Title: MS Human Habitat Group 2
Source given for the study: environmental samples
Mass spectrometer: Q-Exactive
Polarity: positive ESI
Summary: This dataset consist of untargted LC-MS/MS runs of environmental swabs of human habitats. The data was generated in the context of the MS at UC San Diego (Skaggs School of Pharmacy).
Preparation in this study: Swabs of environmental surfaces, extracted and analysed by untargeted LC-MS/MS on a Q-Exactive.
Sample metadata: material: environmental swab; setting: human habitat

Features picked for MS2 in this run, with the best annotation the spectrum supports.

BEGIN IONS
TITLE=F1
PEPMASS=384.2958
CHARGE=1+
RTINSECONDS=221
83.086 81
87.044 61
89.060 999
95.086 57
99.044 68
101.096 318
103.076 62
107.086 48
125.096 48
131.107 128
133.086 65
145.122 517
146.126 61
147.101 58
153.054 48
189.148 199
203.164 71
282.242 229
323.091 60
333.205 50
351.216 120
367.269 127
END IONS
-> C18H42NO7+; most likely C18H38O7 as [M+NH4]+. No structure assigned. Likely class: Organooxygen compounds.
Possible structures for C18H38O7 [M+NH4]+ (probability): CCCCOCCOCCOCCOCCOCCOCCOCC 0.20 | something else 0.80

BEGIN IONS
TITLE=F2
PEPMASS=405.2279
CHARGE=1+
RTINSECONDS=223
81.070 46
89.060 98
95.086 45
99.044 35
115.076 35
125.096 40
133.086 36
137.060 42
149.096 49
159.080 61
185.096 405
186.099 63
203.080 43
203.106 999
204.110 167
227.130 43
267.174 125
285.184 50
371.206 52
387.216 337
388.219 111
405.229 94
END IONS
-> Fragment formulas: 387.216 C23H31O5+, 267.174 C19H23O+, 203.106 C13H15O2+, 185.096 C13H13O+. C23H33O6+; most likely C23H32O6 as [M+H]+. No structure assigned.

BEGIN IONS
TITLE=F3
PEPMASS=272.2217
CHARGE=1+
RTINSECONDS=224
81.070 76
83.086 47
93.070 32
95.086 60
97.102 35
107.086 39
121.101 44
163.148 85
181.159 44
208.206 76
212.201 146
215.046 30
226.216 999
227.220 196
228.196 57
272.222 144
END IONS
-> Fragment formulas: 226.216 C14H28NO+, 212.201 C13H26NO+, 208.206 C14H26N+, 163.148 C12H19+. C15H30NO3+; most likely C15H29NO3 as [M+H]+. No structure assigned.

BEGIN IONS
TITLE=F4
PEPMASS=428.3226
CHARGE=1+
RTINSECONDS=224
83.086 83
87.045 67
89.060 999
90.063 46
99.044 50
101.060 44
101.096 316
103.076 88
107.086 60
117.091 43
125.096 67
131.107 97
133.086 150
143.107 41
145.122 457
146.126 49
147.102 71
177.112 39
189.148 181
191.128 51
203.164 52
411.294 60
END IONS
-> C20H46NO8+; most likely C20H42O8 as [M+NH4]+. No structure assigned. Likely class: Organooxygen compounds.

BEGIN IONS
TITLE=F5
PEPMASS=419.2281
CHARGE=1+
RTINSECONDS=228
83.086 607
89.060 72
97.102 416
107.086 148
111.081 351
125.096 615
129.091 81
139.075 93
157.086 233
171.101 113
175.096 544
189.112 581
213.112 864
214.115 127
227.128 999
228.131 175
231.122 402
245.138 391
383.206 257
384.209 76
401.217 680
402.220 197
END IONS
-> The ion is C20H35O9+. Likely class: Glycerolipids.

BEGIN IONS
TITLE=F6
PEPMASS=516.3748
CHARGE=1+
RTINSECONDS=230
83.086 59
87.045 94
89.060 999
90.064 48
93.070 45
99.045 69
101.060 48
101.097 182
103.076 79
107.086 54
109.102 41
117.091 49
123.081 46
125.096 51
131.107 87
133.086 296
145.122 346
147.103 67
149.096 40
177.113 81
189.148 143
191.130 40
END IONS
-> Fragments: 189.148 C10H21O3+, 145.122 C8H17O2+, 133.086 C6H13O3+, 101.097 C6H13O+, 89.060 C4H9O2+, 87.045 C4H7O2+. C24H54NO10+; most likely C24H50O10 as [M+NH4]+. No structure assigned. Likely class: Organooxygen compounds.
Possible structures for C24H50O10 [M+NH4]+ (probability): CCCCOCCOCCOCCOCCOCCOCCOCCOCCOCCOCC 0.21 | something else 0.79

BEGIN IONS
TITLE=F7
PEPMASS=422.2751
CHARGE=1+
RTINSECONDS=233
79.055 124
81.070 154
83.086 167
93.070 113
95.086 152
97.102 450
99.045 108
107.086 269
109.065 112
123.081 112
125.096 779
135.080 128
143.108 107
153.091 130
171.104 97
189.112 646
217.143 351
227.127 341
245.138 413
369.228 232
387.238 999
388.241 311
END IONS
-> C20H40NO8+; most likely C20H36O8 as [M+NH4]+. No structure assigned.

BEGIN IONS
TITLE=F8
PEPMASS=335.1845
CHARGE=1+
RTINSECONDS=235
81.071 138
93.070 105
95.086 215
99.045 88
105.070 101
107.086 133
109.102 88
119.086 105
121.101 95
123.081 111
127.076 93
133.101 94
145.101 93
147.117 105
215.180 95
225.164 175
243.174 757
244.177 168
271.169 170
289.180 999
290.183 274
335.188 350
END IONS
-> Assigned ions: 289.180 C18H25O3+, 243.174 C17H23O+, 95.086 C7H11+. C19H27O5+; most likely C19H26O5 as [M+H]+. No structure assigned.

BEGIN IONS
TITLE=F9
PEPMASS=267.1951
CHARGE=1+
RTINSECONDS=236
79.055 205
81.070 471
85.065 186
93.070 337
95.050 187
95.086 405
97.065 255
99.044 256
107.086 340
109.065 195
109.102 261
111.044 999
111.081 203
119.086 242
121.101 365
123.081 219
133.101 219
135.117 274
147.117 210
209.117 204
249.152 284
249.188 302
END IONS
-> The ion is C16H27O3+.

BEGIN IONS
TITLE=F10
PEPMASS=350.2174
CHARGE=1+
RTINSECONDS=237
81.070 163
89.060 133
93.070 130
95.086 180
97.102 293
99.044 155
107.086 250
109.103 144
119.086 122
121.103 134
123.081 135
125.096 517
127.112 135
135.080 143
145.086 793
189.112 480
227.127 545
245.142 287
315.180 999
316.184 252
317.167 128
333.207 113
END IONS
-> The ion is C16H32NO7+.

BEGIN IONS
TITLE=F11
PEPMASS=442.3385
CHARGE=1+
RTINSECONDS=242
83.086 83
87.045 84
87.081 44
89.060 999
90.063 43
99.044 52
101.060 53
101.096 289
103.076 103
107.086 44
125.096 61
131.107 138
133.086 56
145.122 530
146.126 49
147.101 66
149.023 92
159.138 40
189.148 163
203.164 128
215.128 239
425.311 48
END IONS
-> Assigned ions: 215.128 C11H19O4+, 189.148 C10H21O3+, 145.122 C8H17O2+, 131.107 C7H15O2+, 101.096 C6H13O+, 89.060 C4H9O2+. C21H48NO8+; most likely C21H44O8 as [M+NH4]+. No structure assigned. Likely class: Organooxygen compounds.
Possible structures for C21H44O8 [M+NH4]+ (probability): CCCCOCCOCCOCCOCCOCCOCCOCCOC(C)C 0.14 | CCCCOCCOCCOCCOCCOCCOCCOCCOCCC (in silico) 0.08 | something else 0.78

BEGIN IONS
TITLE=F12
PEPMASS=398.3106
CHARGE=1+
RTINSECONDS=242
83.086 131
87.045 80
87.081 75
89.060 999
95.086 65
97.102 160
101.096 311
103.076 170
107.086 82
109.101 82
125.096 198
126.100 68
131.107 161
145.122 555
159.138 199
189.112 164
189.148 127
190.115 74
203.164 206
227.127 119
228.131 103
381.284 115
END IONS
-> C19H44NO7+; most likely C19H40O7 as [M+NH4]+. No structure assigned. Likely class: Organooxygen compounds.

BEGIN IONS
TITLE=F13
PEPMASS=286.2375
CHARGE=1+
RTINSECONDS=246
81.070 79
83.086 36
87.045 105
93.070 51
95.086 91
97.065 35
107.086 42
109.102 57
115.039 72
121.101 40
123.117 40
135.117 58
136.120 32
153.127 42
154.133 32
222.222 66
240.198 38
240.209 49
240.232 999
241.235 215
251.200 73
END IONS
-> The ion is C16H32NO3+.

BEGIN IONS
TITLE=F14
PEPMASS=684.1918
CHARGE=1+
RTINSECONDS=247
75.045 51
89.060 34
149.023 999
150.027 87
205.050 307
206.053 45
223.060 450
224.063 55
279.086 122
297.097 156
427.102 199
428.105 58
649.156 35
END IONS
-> Fragment formulas: 223.060 C11H11O5+, 205.050 C11H9O4+, 149.023 C8H5O3+. C33H34NO15+; most likely C33H30O15 as [M+NH4]+. No structure assigned. Likely class: Carboxylic acids and derivatives.
Possible structures for C33H30O15 [M+NH4]+ (probability): O=C(O)c1ccccc1C(=O)OCC(O)COC(=O)c1ccccc1C(=O)OCC(O)COC(=O)c1ccccc1C(=O)OCC1CO1 (in silico) 0.15 | something else 0.85

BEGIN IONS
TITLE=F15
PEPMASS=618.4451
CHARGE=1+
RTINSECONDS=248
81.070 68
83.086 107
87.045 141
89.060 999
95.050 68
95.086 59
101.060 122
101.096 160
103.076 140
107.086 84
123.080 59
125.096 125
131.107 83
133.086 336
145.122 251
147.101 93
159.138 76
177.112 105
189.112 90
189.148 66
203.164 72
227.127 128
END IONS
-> Fragment formulas: 145.122 C8H17O2+, 133.086 C6H13O3+, 103.076 C5H11O2+, 101.096 C6H13O+, 89.060 C4H9O2+, 87.045 C4H7O2+. C29H64NO12+; most likely C29H60O12 as [M+NH4]+. No structure assigned.
Possible structures for C29H60O12 [M+NH4]+ (probability): CCCCOCCOCCOCCOCCOCCOCCOCCOCCOCCOCCOCCOC(C)C 0.31 | CCCCOCCOCCOCCOCCOCCOCCOCCOCCOCCOCCOCCOCCC (in silico) 0.04 | something else 0.65

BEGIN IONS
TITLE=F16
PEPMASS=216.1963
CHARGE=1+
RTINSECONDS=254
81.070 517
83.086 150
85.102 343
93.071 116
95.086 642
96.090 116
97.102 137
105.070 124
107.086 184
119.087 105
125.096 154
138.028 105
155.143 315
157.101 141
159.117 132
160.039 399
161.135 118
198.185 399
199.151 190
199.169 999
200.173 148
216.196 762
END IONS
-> C12H26NO2+; most likely C12H25NO2 as [M+H]+. No structure assigned. Likely class: Organonitrogen compounds.
Possible structures for C12H25NO2 [M+H]+ (probability): NAE 10:0, CCCCCCCCCC(=O)NCCO 0.46 | 2-aminoethyl decanoate, CCCCCCCCCC(=O)OCCN 0.06 | something else 0.48

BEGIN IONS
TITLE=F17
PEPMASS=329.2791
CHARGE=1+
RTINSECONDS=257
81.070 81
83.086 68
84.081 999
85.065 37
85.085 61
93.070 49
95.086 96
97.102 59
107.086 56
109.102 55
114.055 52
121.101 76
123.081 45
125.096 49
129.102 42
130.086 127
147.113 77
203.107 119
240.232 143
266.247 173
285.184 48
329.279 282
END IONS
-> Fragments: 240.232 C15H30NO+, 147.113 C6H15N2O2+, 130.086 C6H12NO2+, 95.086 C7H11+, 84.081 C5H10N+, 81.070 C6H9+. C18H37N2O3+; most likely C18H36N2O3 as [M+H]+. No structure assigned. Likely class: Carboxylic acids and derivatives.
Possible structures for C18H36N2O3 [M+H]+ (probability): Lauroyl Lysine, CCCCCCCCCCCC(=O)NCCCCC(N)C(=O)O 0.26 | Lys-C12:0, CCCCCCCCCCCC(=O)NC(CCCCN)C(=O)O 0.08 | something else 0.66

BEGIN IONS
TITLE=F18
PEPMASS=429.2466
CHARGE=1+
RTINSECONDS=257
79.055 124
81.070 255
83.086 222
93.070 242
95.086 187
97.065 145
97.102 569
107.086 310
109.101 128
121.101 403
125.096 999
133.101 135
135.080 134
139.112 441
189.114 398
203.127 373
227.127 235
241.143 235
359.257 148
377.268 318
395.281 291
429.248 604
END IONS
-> Fragments: 203.127 C10H19O4+, 139.112 C9H15O+, 125.096 C8H13O+, 121.101 C9H13+, 107.086 C8H11+, 97.102 C7H13+. The ion is C22H37O8+. Possibly formed in the source.

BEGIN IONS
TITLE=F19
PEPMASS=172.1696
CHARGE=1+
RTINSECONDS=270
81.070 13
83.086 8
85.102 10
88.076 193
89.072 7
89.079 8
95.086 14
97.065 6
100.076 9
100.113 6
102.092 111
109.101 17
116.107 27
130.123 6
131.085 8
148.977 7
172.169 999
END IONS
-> C10H22NO+; most likely C10H21NO as [M+H]+. No structure assigned.
Possible structures for C10H21NO [M+H]+ (probability): Decanamide, CCCCCCCCCC(N)=O 0.20 | something else 0.80

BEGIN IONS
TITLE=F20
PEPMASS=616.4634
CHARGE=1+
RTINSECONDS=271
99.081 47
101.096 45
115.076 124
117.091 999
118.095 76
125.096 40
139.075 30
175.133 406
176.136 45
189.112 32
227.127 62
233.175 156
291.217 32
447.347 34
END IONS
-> [M+NH4]+ of C30H62O11: PPG (10), CC(O)COC(C)COC(C)COC(C)COC(C)COC(C)COC(C)COC(C)COC(C)COC(C)CO, or an isomer much like it. Likely class: Organooxygen compounds.
Possible structures for C30H62O11 [M+NH4]+ (probability): PPG (10), CC(O)COC(C)COC(C)COC(C)COC(C)COC(C)COC(C)COC(C)COC(C)COC(C)CO 0.47 | CC(O)COC(C)COC(C)COC(C)COC(C)COCC(C)OCC(C)OCC(C)OCC(C)OCC(C)O 0.10 | something else 0.43

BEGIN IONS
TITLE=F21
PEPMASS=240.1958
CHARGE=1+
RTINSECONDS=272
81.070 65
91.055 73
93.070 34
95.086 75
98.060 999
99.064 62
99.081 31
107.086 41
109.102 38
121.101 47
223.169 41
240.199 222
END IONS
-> Assigned ions: 223.169 C14H23O2+, 121.101 C9H13+, 98.060 C5H8NO+, 95.086 C7H11+, 91.055 C7H7+, 81.070 C6H9+. The ion is C14H26NO2+.

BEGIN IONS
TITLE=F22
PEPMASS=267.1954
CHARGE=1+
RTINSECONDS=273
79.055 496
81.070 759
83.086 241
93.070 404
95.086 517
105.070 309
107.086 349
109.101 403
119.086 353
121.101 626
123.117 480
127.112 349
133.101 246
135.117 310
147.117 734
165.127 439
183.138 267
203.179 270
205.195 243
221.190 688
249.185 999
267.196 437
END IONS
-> Peaks explained: 249.185 C16H25O2+, 221.190 C15H25O+, 147.117 C11H15+, 81.070 C6H9+. The ion is C16H27O3+.

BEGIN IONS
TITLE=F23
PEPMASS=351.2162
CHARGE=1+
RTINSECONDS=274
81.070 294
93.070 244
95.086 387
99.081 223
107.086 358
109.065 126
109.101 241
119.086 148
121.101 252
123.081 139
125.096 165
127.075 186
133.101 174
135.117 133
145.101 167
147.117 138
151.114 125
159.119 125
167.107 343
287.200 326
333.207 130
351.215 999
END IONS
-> Unassigned.

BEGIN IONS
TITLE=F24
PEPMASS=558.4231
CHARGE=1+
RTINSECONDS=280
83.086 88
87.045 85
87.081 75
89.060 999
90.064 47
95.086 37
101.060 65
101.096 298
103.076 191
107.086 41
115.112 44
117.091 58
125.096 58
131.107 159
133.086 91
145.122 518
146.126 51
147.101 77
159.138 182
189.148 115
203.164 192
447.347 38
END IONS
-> C27H60NO10+; most likely C27H56O10 as [M+NH4]+. No structure assigned. Likely class: Organooxygen compounds.
Possible structures for C27H56O10 [M+NH4]+ (probability): CCCCCOCCOCCOCCOCCOCCOCCOCCOCCOCCOCCCC 0.10 | CCCCOCCCOCCOCCOCCOCCOCCOCCOCCOCCOCCCC (in silico) 0.03 | something else 0.87

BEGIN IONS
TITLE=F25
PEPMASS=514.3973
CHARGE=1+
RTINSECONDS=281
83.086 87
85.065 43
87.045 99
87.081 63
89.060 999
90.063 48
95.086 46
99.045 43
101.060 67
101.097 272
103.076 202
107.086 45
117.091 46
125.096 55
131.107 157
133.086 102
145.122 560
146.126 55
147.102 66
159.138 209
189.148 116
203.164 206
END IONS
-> C25H56NO9+; most likely C25H52O9 as [M+NH4]+. No structure assigned. Likely class: Organooxygen compounds.
